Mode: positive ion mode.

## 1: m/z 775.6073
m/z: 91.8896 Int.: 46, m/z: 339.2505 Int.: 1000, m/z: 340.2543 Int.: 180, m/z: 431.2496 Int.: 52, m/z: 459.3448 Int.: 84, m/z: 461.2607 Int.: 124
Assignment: Not annotated. tR 5.2 min.

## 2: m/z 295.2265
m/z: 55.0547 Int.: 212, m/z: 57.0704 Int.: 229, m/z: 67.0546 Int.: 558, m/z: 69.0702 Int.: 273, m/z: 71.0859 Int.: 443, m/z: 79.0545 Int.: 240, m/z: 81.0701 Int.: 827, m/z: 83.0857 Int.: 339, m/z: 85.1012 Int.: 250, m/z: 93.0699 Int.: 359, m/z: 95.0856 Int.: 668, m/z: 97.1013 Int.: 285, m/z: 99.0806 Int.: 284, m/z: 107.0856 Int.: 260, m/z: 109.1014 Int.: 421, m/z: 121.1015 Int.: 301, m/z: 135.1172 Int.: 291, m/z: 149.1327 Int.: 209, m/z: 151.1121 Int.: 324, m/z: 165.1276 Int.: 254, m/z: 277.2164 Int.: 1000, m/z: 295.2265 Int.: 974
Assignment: Composition C18H31O3+; not identified further. tR 5.2 min.
Peak formulas, by exact mass: 55.0547 C4H7+; 57.0704 C4H9+; 67.0546 C5H7+; 69.0702 C5H9+; 71.0859 C5H11+; 79.0545 C6H7+; 81.0701 C6H9+; 83.0857 C6H11+; 85.1012 C6H13+; 93.0699 C7H9+; 95.0856 C7H11+; 97.1013 C7H13+ (C11H18O3 lost); 99.0806 C6H11O+ (C12H20O2 lost); 107.0856 C8H11+ (C10H20O3 lost); 109.1014 C8H13+ (C10H18O3 lost); 121.1015 C9H13+ (C9H18O3 lost); 135.1172 C10H15+ (C8H16O3 lost); 149.1327 C11H17+ (C7H14O3 lost); 151.1121 C10H15O+ (C8H16O2 lost); 165.1276 C11H17O+ (C7H14O2 lost); 277.2164 C18H29O2+ (H2O lost); 295.2265 precursor

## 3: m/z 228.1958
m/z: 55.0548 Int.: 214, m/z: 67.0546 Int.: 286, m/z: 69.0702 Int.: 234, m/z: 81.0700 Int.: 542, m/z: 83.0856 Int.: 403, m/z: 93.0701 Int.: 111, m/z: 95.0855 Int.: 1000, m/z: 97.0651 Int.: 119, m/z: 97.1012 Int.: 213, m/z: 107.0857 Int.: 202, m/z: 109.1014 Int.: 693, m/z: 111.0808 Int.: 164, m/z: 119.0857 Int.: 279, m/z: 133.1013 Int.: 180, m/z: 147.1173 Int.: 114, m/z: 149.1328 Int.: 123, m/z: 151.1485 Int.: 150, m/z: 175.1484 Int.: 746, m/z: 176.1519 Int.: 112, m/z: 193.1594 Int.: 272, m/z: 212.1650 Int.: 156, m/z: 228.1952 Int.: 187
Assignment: Composition C13H26NO2+; not identified further. tR 5.2 min.
Peak formulas, by exact mass: 55.0548 C4H7+ (C9H19NO2 lost); 67.0546 C5H7+ (C8H19NO2 lost); 69.0702 C5H9+ (C8H17NO2 lost); 81.0700 C6H9+ (C7H17NO2 lost); 83.0856 C6H11+ (C7H15NO2 lost); 93.0701 C7H9+ (C6H17NO2 lost); 95.0855 C7H11+ (C6H15NO2 lost); 97.0651 C6H9O+ (C7H17NO lost); 97.1012 C7H13+ (C6H13NO2 lost); 107.0857 C8H11+ (C5H15NO2 lost); 109.1014 C8H13+ (C5H13NO2 lost); 111.0808 C7H11O+ (C6H15NO lost); 119.0857 C9H11+ (C4H15NO2 lost); 133.1013 C10H13+ (C3H13NO2 lost); 147.1173 C11H15+ (C2H11NO2 lost); 149.1328 C11H17+ (C2H9NO2 lost); 151.1485 C11H19+ (C2H7NO2 lost); 175.1484 C13H19+ (2 H2O + NH3 lost); 193.1594 C13H21O+ (H2O + NH3 lost); 212.1650 C12H22NO2+ (CH4 lost); 228.1952 precursor

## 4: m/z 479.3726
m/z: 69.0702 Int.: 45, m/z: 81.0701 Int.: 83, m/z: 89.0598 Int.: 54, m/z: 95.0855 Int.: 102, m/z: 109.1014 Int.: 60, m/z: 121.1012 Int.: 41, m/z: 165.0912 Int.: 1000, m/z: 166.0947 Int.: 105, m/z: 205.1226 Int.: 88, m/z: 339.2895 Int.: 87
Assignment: C29H51O5+; most likely C29H50O5 as [M+H]+. No structure assigned. tR 5.3 min.
Candidates for C29H50O5 [M+H]+, with the chance of each: Cc1c(C)c2c(c(C)c1O)CCC(C)(CCCC(C)CCCC(C)(O)CCC(O)C(C)(C)O)O2 (0.30); Cc1c(C)c2c(c(C)c1O)CCC(C)(CCCC(CO)CCCC(CO)CCCC(C)CO)O2 (0.12); CCC(O)C(O)CCC(C)(O)CCCC(C)CCCC1(C)CCc2c(C)c(O)c(C)c(C)c2O1 (0.06); something else (0.52)
Peak formulas, by exact mass: 69.0702 C5H9+; 81.0701 C6H9+; 95.0855 C7H11+; 109.1014 C8H13+; 121.1012 C9H13+; 165.0912 C10H13O2+; 205.1226 C13H17O2+; 339.2895 C21H39O3+ (C8H12O2 lost)

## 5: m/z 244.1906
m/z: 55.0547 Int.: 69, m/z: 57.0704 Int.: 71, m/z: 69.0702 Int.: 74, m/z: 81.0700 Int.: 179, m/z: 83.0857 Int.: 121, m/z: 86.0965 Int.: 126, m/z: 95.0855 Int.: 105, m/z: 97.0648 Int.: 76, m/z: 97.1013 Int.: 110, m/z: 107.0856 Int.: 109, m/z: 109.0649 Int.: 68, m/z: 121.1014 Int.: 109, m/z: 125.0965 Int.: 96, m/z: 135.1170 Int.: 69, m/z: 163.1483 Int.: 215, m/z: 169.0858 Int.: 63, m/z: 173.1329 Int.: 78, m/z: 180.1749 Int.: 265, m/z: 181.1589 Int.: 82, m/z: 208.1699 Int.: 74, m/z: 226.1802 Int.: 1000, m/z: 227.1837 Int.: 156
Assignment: C13H26NO3+; most likely C13H25NO3 as [M+H]+. No structure assigned. tR 5.3 min.
Candidates for C13H25NO3 [M+H]+, with the chance of each: 13-amino-13-oxotridecanoic acid, NC(=O)CCCCCCCCCCCC(=O)O (in silico) (0.21); something else (0.79)
Peak formulas, by exact mass: 55.0547 C4H7+ (C9H19NO3 lost); 57.0704 C4H9+ (C9H17NO3 lost); 69.0702 C5H9+ (C8H17NO3 lost); 81.0700 C6H9+ (C7H17NO3 lost); 83.0857 C6H11+ (C7H15NO3 lost); 86.0965 C5H12N+ (C8H14O3 lost); 95.0855 C7H11+ (C6H15NO3 lost); 97.0648 C6H9O+ (C7H17NO2 lost); 97.1013 C7H13+ (C6H13NO3 lost); 107.0856 C8H11+ (C5H15NO3 lost); 109.0649 C7H9O+ (C6H17NO2 lost); 121.1014 C9H13+ (C4H13NO3 lost); 125.0965 C8H13O+ (C5H13NO2 lost); 135.1170 C10H15+ (C3H11NO3 lost); 163.1483 C12H19+ (CH7NO3 lost); 173.1329 C13H17+ (H9NO3 lost); 180.1749 C12H22N+ (CH2O2 + H2O lost); 181.1589 C12H21O+ (CH5NO2 lost); 208.1699 C13H22NO+ (2 H2O lost); 226.1802 C13H24NO2+ (H2O lost)

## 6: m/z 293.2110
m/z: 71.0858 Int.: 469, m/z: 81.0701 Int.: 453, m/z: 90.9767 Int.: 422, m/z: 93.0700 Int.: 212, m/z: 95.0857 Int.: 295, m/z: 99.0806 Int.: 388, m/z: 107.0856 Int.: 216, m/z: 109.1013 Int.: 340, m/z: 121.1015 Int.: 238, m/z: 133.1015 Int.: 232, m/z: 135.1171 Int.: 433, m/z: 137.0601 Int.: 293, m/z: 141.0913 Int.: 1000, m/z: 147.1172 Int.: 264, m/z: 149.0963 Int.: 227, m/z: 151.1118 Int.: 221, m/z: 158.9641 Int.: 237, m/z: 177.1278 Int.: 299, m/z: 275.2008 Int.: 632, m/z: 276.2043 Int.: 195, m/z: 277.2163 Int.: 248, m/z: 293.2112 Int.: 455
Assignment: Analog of FA 18:3;O; mass difference -2.0157, -H2. Formula C18H28O3, [M+H]+. The scaffold is a hypothesis. tR 5.3 min.
Peak formulas, by exact mass: 71.0858 C5H11+; 81.0701 C6H9+; 93.0700 C7H9+; 95.0857 C7H11+ (C11H18O3 lost); 99.0806 C6H11O+ (C12H18O2 lost); 107.0856 C8H11+ (C10H18O3 lost); 109.1013 C8H13+ (C10H16O3 lost); 121.1015 C9H13+ (C9H16O3 lost); 133.1015 C10H13+ (C8H16O3 lost); 135.1171 C10H15+ (C8H14O3 lost); 141.0913 C8H13O2+ (C10H16O lost); 147.1172 C11H15+ (C7H14O3 lost); 149.0963 C10H13O+ (C8H16O2 lost); 151.1118 C10H15O+ (C8H14O2 lost); 177.1278 C12H17O+ (C6H12O2 lost); 275.2008 C18H27O2+ (H2O lost); 293.2112 precursor

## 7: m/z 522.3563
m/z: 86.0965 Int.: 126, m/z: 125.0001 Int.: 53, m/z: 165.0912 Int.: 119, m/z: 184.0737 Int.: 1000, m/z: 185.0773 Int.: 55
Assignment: [M+H]+ of LPC 18:1, C26H52NO7P (rule-based lipid annotation). tR 5.3 min.
Peak formulas, by exact mass: 86.0965 C5H12N+; 125.0001 C2H6O4P+; 165.0912 C10H13O2+; 184.0737 C5H15NO4P+

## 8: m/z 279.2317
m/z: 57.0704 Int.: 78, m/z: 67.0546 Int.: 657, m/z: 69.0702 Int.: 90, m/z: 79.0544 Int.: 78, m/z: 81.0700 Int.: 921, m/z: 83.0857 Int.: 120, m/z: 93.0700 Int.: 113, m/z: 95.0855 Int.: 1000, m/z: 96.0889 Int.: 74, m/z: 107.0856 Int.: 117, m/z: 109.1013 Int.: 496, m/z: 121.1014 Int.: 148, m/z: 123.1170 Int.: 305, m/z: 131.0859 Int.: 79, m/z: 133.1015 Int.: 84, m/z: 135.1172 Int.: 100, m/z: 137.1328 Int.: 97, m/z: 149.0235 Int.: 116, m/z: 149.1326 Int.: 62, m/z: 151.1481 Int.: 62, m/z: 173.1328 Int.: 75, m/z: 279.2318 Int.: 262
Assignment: Composition C18H31O2+; not identified further. tR 5.4 min.
Peak formulas, by exact mass: 57.0704 C4H9+; 67.0546 C5H7+; 69.0702 C5H9+; 79.0544 C6H7+; 81.0700 C6H9+ (C12H22O2 lost); 83.0857 C6H11+ (C12H20O2 lost); 93.0700 C7H9+ (C11H22O2 lost); 95.0855 C7H11+ (C11H20O2 lost); 107.0856 C8H11+ (C10H20O2 lost); 109.1013 C8H13+ (C10H18O2 lost); 121.1014 C9H13+ (C9H18O2 lost); 123.1170 C9H15+ (C9H16O2 lost); 131.0859 C10H11+ (C8H20O2 lost); 133.1015 C10H13+ (C8H18O2 lost); 135.1172 C10H15+ (C8H16O2 lost); 137.1328 C10H17+ (C8H14O2 lost); 149.1326 C11H17+ (C7H14O2 lost); 151.1481 C11H19+ (C7H12O2 lost); 279.2318 precursor

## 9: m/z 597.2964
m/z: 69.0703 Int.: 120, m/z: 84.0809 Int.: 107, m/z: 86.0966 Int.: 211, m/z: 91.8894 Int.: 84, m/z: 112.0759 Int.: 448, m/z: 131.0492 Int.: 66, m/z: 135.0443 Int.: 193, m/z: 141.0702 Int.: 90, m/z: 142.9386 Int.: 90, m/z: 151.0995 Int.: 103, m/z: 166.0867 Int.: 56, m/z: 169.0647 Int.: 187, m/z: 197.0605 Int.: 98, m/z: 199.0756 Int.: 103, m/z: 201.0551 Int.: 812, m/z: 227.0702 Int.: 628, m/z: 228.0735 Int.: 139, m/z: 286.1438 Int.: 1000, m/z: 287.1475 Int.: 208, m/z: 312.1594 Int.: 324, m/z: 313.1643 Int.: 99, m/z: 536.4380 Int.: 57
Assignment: C36H41N2O6+; most likely C36H40N2O6 as [M+H]+. No structure assigned. tR 5.4 min.
Candidates for C36H40N2O6 [M+H]+, with the chance of each: O=C(C=CC1C(C=Cc2ccc3c(c2)OCO3)C(C=Cc2ccc3c(c2)OCO3)C1C(=O)N1CCCCC1)N1CCCCC1 (0.10); O=C(C=CC1C(C=Cc2ccc3c(c2)OCO3)C(C=CC(=O)N2CCCCC2)C1c1ccc2c(c1)OCO2)N1CCCCC1 (in silico) (0.08); Pipercyclobutanamide B, O=C(C=CC1C(C=CC=Cc2ccc3c(c2)OCO3)C(C(=O)N2CCCCC2)C1c1ccc2c(c1)OCO2)N1CCCCC1 (0.06); something else (0.76)
Peak formulas, by exact mass: 69.0703 C5H9+; 84.0809 C5H10N+; 86.0966 C5H12N+; 112.0759 C6H10NO+; 131.0492 C9H7O+; 135.0443 C8H7O2+; 141.0702 C11H9+; 151.0995 C9H13NO+•; 166.0867 C9H12NO2+; 169.0647 C12H9O+; 197.0605 C13H9O2+; 199.0756 C13H11O2+; 201.0551 C12H9O3+; 227.0702 C14H11O3+; 286.1438 C17H20NO3+; 312.1594 C19H22NO3+

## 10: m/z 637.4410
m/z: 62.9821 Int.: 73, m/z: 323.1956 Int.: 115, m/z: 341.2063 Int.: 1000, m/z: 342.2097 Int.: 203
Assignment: Unknown. tR 5.4 min.

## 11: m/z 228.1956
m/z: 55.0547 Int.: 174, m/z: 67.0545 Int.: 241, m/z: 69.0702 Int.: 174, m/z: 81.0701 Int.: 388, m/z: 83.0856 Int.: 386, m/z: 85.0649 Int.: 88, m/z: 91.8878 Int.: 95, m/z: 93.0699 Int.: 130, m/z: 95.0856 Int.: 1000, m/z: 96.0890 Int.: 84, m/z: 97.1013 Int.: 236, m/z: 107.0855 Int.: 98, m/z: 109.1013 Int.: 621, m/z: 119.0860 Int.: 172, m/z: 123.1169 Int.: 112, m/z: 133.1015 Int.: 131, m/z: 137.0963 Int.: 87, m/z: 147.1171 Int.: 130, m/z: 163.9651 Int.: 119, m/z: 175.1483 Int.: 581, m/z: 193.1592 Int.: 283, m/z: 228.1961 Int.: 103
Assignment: Composition C13H26NO2+; not identified further. tR 5.4 min.
Peak formulas, by exact mass: 55.0547 C4H7+ (C9H19NO2 lost); 67.0545 C5H7+ (C8H19NO2 lost); 69.0702 C5H9+ (C8H17NO2 lost); 81.0701 C6H9+ (C7H17NO2 lost); 83.0856 C6H11+ (C7H15NO2 lost); 85.0649 C5H9O+ (C8H17NO lost); 93.0699 C7H9+ (C6H17NO2 lost); 95.0856 C7H11+ (C6H15NO2 lost); 97.1013 C7H13+ (C6H13NO2 lost); 107.0855 C8H11+ (C5H15NO2 lost); 109.1013 C8H13+ (C5H13NO2 lost); 119.0860 C9H11+ (C4H15NO2 lost); 123.1169 C9H15+ (C4H11NO2 lost); 133.1015 C10H13+ (C3H13NO2 lost); 147.1171 C11H15+ (C2H11NO2 lost); 175.1483 C13H19+ (2 H2O + NH3 lost); 193.1592 C13H21O+ (H2O + NH3 lost); 228.1961 precursor

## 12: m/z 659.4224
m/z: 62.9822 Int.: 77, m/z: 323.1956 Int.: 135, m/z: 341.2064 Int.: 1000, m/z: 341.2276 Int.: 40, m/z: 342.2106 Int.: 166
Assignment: Not annotated. tR 5.4 min.

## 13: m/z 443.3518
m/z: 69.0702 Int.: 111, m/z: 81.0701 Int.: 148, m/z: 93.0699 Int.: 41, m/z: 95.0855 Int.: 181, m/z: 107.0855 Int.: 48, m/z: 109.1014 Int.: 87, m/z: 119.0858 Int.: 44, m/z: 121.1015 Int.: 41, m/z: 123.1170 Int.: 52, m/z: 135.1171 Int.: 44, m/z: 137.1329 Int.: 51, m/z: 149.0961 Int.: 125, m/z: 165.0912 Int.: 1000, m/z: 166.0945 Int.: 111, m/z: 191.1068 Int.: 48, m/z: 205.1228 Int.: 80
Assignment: Composition C29H47O3+; not identified further. tR 5.5 min.
Peak formulas, by exact mass: 69.0702 C5H9+; 81.0701 C6H9+; 93.0699 C7H9+; 95.0855 C7H11+; 107.0855 C8H11+; 109.1014 C8H13+; 119.0858 C9H11+; 121.1015 C9H13+; 123.1170 C9H15+; 135.1171 C10H15+; 137.1329 C10H17+; 149.0961 C10H13O+; 165.0912 C10H13O2+; 191.1068 C12H15O2+; 205.1228 C13H17O2+

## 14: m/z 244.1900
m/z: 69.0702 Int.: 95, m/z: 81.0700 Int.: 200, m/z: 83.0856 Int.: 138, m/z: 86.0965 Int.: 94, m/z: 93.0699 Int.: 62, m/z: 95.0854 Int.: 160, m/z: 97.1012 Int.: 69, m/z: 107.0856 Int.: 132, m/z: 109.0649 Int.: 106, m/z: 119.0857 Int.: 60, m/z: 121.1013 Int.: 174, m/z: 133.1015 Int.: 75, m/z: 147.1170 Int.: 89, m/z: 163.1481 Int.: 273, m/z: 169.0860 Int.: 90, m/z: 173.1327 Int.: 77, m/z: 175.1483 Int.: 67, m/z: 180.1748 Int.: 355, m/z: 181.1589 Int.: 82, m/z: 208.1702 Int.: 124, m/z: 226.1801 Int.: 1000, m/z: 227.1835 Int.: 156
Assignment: C13H26NO3+; most likely C13H25NO3 as [M+H]+. No structure assigned. tR 5.6 min.
Candidates for C13H25NO3 [M+H]+, with the chance of each: 13-amino-13-oxotridecanoic acid, NC(=O)CCCCCCCCCCCC(=O)O (in silico) (0.21); something else (0.79)
Peak formulas, by exact mass: 69.0702 C5H9+ (C8H17NO3 lost); 81.0700 C6H9+ (C7H17NO3 lost); 83.0856 C6H11+ (C7H15NO3 lost); 86.0965 C5H12N+ (C8H14O3 lost); 93.0699 C7H9+ (C6H17NO3 lost); 95.0854 C7H11+ (C6H15NO3 lost); 97.1012 C7H13+ (C6H13NO3 lost); 107.0856 C8H11+ (C5H15NO3 lost); 109.0649 C7H9O+ (C6H17NO2 lost); 119.0857 C9H11+ (C4H15NO3 lost); 121.1013 C9H13+ (C4H13NO3 lost); 133.1015 C10H13+ (C3H13NO3 lost); 147.1170 C11H15+ (C2H11NO3 lost); 163.1481 C12H19+ (CH7NO3 lost); 173.1327 C13H17+ (H9NO3 lost); 180.1748 C12H22N+ (CH2O2 + H2O lost); 181.1589 C12H21O+ (CH5NO2 lost); 208.1702 C13H22NO+ (2 H2O lost); 226.1801 C13H24NO2+ (H2O lost)

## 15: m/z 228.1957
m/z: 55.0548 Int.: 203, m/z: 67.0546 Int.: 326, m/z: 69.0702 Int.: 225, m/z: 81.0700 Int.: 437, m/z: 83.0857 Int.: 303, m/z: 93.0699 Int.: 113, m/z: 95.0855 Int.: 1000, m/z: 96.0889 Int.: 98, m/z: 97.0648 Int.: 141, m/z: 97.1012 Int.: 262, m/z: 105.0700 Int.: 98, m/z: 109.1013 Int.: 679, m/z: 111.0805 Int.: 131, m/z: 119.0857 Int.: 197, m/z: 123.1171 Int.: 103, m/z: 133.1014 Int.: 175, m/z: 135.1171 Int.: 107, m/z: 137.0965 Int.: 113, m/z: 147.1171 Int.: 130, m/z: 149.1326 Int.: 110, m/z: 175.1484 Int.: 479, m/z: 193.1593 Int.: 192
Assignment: Composition C13H26NO2+; not identified further. tR 5.6 min.
Peak formulas, by exact mass: 55.0548 C4H7+ (C9H19NO2 lost); 67.0546 C5H7+ (C8H19NO2 lost); 69.0702 C5H9+ (C8H17NO2 lost); 81.0700 C6H9+ (C7H17NO2 lost); 83.0857 C6H11+ (C7H15NO2 lost); 93.0699 C7H9+ (C6H17NO2 lost); 95.0855 C7H11+ (C6H15NO2 lost); 97.0648 C6H9O+ (C7H17NO lost); 97.1012 C7H13+ (C6H13NO2 lost); 105.0700 C8H9+ (C5H17NO2 lost); 109.1013 C8H13+ (C5H13NO2 lost); 111.0805 C7H11O+ (C6H15NO lost); 119.0857 C9H11+ (C4H15NO2 lost); 123.1171 C9H15+ (C4H11NO2 lost); 133.1014 C10H13+ (C3H13NO2 lost); 135.1171 C10H15+ (C3H11NO2 lost); 147.1171 C11H15+ (C2H11NO2 lost); 149.1326 C11H17+ (C2H9NO2 lost); 175.1484 C13H19+ (2 H2O + NH3 lost); 193.1593 C13H21O+ (H2O + NH3 lost)

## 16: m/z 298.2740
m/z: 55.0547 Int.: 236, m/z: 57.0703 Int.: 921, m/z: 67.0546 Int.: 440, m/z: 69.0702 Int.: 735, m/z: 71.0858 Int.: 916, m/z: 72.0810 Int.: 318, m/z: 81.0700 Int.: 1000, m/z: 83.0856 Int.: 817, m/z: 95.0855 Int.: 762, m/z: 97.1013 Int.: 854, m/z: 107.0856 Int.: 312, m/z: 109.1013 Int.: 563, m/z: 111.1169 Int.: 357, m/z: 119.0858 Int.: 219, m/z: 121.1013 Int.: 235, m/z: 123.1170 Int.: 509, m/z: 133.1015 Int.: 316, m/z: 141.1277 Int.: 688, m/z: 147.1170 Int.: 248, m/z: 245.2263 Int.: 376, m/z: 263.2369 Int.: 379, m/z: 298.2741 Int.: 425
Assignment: Composition C18H36NO2+; not identified further. Class: Fatty Acyls. tR 5.6 min.
Peak formulas, by exact mass: 55.0547 C4H7+; 57.0703 C4H9+; 67.0546 C5H7+; 69.0702 C5H9+; 71.0858 C5H11+; 72.0810 C4H10N+; 81.0700 C6H9+; 83.0856 C6H11+; 95.0855 C7H11+; 97.1013 C7H13+; 107.0856 C8H11+ (C10H25NO2 lost); 109.1013 C8H13+ (C10H23NO2 lost); 111.1169 C8H15+ (C10H21NO2 lost); 119.0858 C9H11+ (C9H25NO2 lost); 121.1013 C9H13+ (C9H23NO2 lost); 123.1170 C9H15+ (C9H21NO2 lost); 133.1015 C10H13+ (C8H23NO2 lost); 141.1277 C9H17O+ (C9H19NO lost); 147.1170 C11H15+ (C7H21NO2 lost); 245.2263 C18H29+ (2 H2O + NH3 lost); 263.2369 C18H31O+ (H2O + NH3 lost); 298.2741 precursor

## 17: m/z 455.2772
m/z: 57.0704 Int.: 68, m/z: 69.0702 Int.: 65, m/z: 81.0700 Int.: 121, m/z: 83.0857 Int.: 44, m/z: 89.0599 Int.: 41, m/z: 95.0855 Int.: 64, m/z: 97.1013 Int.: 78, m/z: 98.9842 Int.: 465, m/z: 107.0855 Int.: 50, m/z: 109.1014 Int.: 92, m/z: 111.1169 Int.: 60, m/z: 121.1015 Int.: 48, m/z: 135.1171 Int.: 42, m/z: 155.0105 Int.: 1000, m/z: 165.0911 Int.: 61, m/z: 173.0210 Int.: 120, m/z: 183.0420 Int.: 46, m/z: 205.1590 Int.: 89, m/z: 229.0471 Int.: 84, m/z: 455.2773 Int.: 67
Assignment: Composition C21H44O8P+; not identified further. Class: Glycerophospholipids. tR 5.7 min.
Peak formulas, by exact mass: 57.0704 C4H9+; 69.0702 C5H9+; 81.0700 C6H9+; 83.0857 C6H11+; 89.0599 C4H9O2+; 95.0855 C7H11+; 97.1013 C7H13+; 98.9842 H4O4P+; 107.0855 C8H11+; 109.1014 C8H13+; 111.1169 C8H15+; 121.1015 C9H13+; 135.1171 C10H15+; 155.0105 C3H8O5P+; 165.0911 C10H13O2+; 173.0210 C3H10O6P+; 183.0420 C5H12O5P+; 205.1590 C14H21O+; 229.0471 C6H14O7P+; 455.2773 precursor

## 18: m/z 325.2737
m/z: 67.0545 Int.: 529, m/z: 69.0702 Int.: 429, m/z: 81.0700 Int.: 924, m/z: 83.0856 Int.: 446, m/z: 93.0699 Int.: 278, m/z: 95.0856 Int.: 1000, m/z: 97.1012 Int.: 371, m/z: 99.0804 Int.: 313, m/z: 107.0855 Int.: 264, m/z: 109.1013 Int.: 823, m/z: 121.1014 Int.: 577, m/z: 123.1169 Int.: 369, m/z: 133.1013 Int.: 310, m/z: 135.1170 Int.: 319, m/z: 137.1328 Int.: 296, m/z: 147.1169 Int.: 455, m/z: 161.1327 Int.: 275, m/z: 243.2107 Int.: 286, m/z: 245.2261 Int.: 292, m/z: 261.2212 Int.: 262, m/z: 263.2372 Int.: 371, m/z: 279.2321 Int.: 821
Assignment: Composition C20H37O3+; not identified further. tR 5.7 min.
Peak formulas, by exact mass: 67.0545 C5H7+; 69.0702 C5H9+; 81.0700 C6H9+; 83.0856 C6H11+; 93.0699 C7H9+; 95.0856 C7H11+; 97.1012 C7H13+; 99.0804 C6H11O+; 107.0855 C8H11+; 109.1013 C8H13+; 121.1014 C9H13+; 123.1169 C9H15+; 133.1013 C10H13+ (C10H24O3 lost); 135.1170 C10H15+ (C10H22O3 lost); 137.1328 C10H17+ (C10H20O3 lost); 147.1169 C11H15+ (C9H22O3 lost); 161.1327 C12H17+ (C8H20O3 lost); 243.2107 C18H27+ (C2H10O3 lost); 245.2261 C18H29+ (C2H8O3 lost); 261.2212 C18H29O+ (C2H8O2 lost); 263.2372 C18H31O+ (C2H6O2 lost); 279.2321 C18H31O2+ (C2H6O lost)

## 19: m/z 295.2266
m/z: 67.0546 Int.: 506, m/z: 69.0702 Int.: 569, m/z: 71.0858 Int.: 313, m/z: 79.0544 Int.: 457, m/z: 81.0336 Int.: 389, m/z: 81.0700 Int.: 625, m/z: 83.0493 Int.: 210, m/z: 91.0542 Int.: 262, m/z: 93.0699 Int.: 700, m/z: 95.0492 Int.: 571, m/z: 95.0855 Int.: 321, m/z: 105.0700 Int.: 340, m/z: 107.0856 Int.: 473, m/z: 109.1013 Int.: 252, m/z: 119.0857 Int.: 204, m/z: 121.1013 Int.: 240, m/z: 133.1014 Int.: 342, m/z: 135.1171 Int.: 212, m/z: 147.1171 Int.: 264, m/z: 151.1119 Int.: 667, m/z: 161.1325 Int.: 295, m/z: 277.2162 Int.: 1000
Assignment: Composition C18H31O3+; not identified further. Class: Fatty Acyls. tR 5.7 min.
Peak formulas, by exact mass: 67.0546 C5H7+; 69.0702 C5H9+; 71.0858 C5H11+; 79.0544 C6H7+; 81.0336 C5H5O+; 81.0700 C6H9+; 83.0493 C5H7O+; 91.0542 C7H7+; 93.0699 C7H9+; 95.0492 C6H7O+; 95.0855 C7H11+; 105.0700 C8H9+ (C10H22O3 lost); 107.0856 C8H11+ (C10H20O3 lost); 109.1013 C8H13+ (C10H18O3 lost); 119.0857 C9H11+ (C9H20O3 lost); 121.1013 C9H13+ (C9H18O3 lost); 133.1014 C10H13+ (C8H18O3 lost); 135.1171 C10H15+ (C8H16O3 lost); 147.1171 C11H15+ (C7H16O3 lost); 151.1119 C10H15O+ (C8H16O2 lost); 161.1325 C12H17+ (C6H14O3 lost); 277.2162 C18H29O2+ (H2O lost)

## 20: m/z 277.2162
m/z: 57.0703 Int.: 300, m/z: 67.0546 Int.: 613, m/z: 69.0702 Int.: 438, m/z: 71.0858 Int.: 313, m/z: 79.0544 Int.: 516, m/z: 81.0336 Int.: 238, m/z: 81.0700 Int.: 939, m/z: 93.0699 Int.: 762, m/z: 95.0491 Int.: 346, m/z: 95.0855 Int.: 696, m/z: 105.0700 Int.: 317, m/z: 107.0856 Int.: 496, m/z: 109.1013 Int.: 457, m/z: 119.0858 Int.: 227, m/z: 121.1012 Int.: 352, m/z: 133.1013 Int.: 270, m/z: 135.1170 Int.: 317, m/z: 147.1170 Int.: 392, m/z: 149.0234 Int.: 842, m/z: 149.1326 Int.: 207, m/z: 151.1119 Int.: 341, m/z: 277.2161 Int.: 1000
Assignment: Composition C18H29O2+; not identified further. tR 5.7 min.
Peak formulas, by exact mass: 57.0703 C4H9+; 67.0546 C5H7+; 69.0702 C5H9+; 71.0858 C5H11+; 79.0544 C6H7+ (C12H22O2 lost); 81.0336 C5H5O+ (C13H24O lost); 81.0700 C6H9+ (C12H20O2 lost); 93.0699 C7H9+ (C11H20O2 lost); 95.0491 C6H7O+ (C12H22O lost); 95.0855 C7H11+ (C11H18O2 lost); 105.0700 C8H9+ (C10H20O2 lost); 107.0856 C8H11+ (C10H18O2 lost); 109.1013 C8H13+ (C10H16O2 lost); 119.0858 C9H11+ (C9H18O2 lost); 121.1012 C9H13+ (C9H16O2 lost); 133.1013 C10H13+ (C8H16O2 lost); 135.1170 C10H15+ (C8H14O2 lost); 147.1170 C11H15+ (C7H14O2 lost); 149.1326 C11H17+ (C7H12O2 lost); 151.1119 C10H15O+ (C8H14O lost); 277.2161 precursor

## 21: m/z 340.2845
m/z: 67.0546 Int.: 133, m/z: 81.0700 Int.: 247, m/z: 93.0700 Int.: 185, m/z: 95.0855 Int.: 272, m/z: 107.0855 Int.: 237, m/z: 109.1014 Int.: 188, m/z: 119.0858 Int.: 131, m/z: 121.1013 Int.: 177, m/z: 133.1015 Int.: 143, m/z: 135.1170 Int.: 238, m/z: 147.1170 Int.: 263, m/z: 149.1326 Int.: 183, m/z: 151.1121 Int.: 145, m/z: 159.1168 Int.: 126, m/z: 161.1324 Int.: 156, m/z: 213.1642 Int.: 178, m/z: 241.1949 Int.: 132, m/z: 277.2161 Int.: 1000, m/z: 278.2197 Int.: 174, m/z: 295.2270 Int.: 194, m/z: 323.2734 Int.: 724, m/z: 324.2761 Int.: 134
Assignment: Composition C20H38NO3+; not identified further. tR 5.7 min.
Peak formulas, by exact mass: 67.0546 C5H7+; 81.0700 C6H9+; 93.0700 C7H9+; 95.0855 C7H11+; 107.0855 C8H11+; 109.1014 C8H13+; 119.0858 C9H11+; 121.1013 C9H13+; 133.1015 C10H13+; 135.1170 C10H15+; 147.1170 C11H15+ (C9H23NO3 lost); 149.1326 C11H17+ (C9H21NO3 lost); 151.1121 C10H15O+ (C10H23NO2 lost); 159.1168 C12H15+ (C8H23NO3 lost); 161.1324 C12H17+ (C8H21NO3 lost); 241.1949 C18H25+ (C2H13NO3 lost); 277.2161 C18H29O2+ (C2H9NO lost); 295.2270 C18H31O3+ (C2H7N lost)

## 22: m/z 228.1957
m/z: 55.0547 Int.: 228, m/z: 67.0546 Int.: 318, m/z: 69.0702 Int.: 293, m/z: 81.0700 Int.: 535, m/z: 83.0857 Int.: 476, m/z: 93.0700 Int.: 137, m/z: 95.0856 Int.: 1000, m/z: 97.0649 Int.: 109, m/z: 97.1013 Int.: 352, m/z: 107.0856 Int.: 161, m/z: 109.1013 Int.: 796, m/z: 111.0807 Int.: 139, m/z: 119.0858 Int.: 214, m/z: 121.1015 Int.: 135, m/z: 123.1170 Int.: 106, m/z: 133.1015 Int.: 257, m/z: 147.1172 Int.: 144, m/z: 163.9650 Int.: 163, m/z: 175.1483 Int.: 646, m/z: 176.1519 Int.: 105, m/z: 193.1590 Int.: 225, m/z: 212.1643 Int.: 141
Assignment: Composition C13H26NO2+; not identified further. Class: Fatty Acyls. tR 5.8 min.
Peak formulas, by exact mass: 55.0547 C4H7+ (C9H19NO2 lost); 67.0546 C5H7+ (C8H19NO2 lost); 69.0702 C5H9+ (C8H17NO2 lost); 81.0700 C6H9+ (C7H17NO2 lost); 83.0857 C6H11+ (C7H15NO2 lost); 93.0700 C7H9+ (C6H17NO2 lost); 95.0856 C7H11+ (C6H15NO2 lost); 97.0649 C6H9O+ (C7H17NO lost); 97.1013 C7H13+ (C6H13NO2 lost); 107.0856 C8H11+ (C5H15NO2 lost); 109.1013 C8H13+ (C5H13NO2 lost); 111.0807 C7H11O+ (C6H15NO lost); 119.0858 C9H11+ (C4H15NO2 lost); 121.1015 C9H13+ (C4H13NO2 lost); 123.1170 C9H15+ (C4H11NO2 lost); 133.1015 C10H13+ (C3H13NO2 lost); 147.1172 C11H15+ (C2H11NO2 lost); 175.1483 C13H19+ (2 H2O + NH3 lost); 193.1590 C13H21O+ (H2O + NH3 lost); 212.1643 C12H22NO2+ (CH4 lost)

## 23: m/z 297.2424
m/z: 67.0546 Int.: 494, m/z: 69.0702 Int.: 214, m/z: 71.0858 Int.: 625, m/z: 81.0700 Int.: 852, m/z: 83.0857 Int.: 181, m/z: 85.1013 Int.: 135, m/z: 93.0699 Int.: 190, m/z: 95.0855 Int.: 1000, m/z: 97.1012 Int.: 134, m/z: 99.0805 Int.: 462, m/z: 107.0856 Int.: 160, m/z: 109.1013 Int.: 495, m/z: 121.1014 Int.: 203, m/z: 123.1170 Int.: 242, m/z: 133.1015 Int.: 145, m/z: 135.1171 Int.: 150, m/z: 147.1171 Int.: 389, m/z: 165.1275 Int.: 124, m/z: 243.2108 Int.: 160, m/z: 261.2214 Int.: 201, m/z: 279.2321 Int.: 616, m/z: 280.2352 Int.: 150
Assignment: Composition C18H33O3+; not identified further. tR 5.8 min.
Peak formulas, by exact mass: 67.0546 C5H7+; 69.0702 C5H9+; 71.0858 C5H11+; 81.0700 C6H9+; 83.0857 C6H11+; 85.1013 C6H13+; 93.0699 C7H9+; 95.0855 C7H11+; 97.1012 C7H13+; 99.0805 C6H11O+ (C12H22O2 lost); 107.0856 C8H11+ (C10H22O3 lost); 109.1013 C8H13+ (C10H20O3 lost); 121.1014 C9H13+ (C9H20O3 lost); 123.1170 C9H15+ (C9H18O3 lost); 133.1015 C10H13+ (C8H20O3 lost); 135.1171 C10H15+ (C8H18O3 lost); 147.1171 C11H15+ (C7H18O3 lost); 165.1275 C11H17O+ (C7H16O2 lost); 243.2108 C18H27+ (3 H2O lost); 261.2214 C18H29O+ (2 H2O lost); 279.2321 C18H31O2+ (H2O lost)

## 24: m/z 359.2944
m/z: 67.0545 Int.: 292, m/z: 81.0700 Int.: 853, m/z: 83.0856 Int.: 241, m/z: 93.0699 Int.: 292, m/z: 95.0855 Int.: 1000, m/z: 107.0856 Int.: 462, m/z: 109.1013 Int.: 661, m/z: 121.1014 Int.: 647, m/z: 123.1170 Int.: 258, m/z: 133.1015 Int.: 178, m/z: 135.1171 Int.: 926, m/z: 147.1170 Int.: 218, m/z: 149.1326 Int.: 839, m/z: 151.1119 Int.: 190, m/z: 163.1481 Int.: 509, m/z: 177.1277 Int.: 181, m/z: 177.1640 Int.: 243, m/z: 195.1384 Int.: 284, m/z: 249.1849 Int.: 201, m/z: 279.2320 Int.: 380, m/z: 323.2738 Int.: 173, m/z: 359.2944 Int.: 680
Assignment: Putatively Lithocholic acid (C24H40O3, [M+H-H2O]+): CC(CCC(=O)O)C1CCC2C3CCC4CC(O)CCC4(C)C3CCC12C Isomers are not excluded. tR 5.8 min.
Peak formulas, by exact mass: 67.0545 C5H7+; 81.0700 C6H9+; 83.0856 C6H11+; 93.0699 C7H9+; 95.0855 C7H11+; 107.0856 C8H11+; 109.1013 C8H13+; 121.1014 C9H13+; 123.1170 C9H15+; 133.1015 C10H13+; 135.1171 C10H15+; 147.1170 C11H15+; 149.1326 C11H17+; 163.1481 C12H19+ (C12H20O2 lost); 177.1277 C12H17O+ (C12H22O lost); 177.1640 C13H21+ (C11H18O2 lost); 195.1384 C12H19O2+ (C12H20 lost); 249.1849 C16H25O2+ (C8H14 lost); 359.2944 precursor

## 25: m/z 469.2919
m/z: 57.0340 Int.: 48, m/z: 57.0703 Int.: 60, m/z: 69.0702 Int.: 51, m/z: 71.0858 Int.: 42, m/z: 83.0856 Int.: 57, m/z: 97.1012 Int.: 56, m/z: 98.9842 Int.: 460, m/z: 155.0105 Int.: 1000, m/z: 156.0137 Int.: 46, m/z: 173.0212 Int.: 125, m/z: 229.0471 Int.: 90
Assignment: Lipid LPG O-16:1 (C22H45O8P, [M+H]+); chains and positions are not fixed. tR 5.9 min.
Peak formulas, by exact mass: 57.0340 C3H5O+; 57.0703 C4H9+; 69.0702 C5H9+; 71.0858 C5H11+; 83.0856 C6H11+; 97.1012 C7H13+; 98.9842 H4O4P+; 155.0105 C3H8O5P+; 173.0212 C3H10O6P+; 229.0471 C6H14O7P+

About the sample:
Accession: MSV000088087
